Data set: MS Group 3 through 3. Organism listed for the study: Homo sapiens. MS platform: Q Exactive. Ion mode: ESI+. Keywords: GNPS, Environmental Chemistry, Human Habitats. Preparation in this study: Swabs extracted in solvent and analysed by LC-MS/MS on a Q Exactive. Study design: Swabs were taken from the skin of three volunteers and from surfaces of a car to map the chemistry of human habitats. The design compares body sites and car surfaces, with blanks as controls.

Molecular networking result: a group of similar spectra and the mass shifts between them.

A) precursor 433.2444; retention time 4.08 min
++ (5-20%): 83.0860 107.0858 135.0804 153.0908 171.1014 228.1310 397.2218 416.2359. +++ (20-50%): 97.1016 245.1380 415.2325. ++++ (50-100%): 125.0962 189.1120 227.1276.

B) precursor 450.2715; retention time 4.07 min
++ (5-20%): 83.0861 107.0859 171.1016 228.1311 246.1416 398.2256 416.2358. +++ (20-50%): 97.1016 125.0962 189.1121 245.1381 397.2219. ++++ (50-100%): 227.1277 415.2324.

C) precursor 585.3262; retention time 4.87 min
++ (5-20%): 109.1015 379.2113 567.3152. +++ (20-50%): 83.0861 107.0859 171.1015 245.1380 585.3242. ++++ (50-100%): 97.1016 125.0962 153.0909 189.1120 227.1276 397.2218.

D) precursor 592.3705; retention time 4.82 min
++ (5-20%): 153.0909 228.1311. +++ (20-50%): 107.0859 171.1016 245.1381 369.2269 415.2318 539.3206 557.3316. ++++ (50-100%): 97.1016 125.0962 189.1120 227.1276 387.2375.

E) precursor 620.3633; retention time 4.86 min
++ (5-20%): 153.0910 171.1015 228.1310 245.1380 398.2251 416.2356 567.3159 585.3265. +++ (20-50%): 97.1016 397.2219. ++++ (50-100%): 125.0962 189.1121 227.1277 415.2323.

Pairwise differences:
B vs A: delta m/z 17.0270, +H3N
E vs A: delta m/z 187.1189, +C9H17NO3
C vs A: delta m/z 152.0817, +C9H12O2
D vs B: delta m/z 142.0990, +C8H14O2

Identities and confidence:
A: Ion formula probably C21H37O9+.
B: Ion formula probably C21H40NO9+.
E: Ion formula probably C30H54NO12+.
C: Ion formula C30H49O11+; adduct and structure open. Another ion of the same compound would help confirm this. Estimated probability 0.93.
D: Likely formula C29H50O11 ([M+NH4]+, ion C29H54NO11+). Estimated probability 0.99.
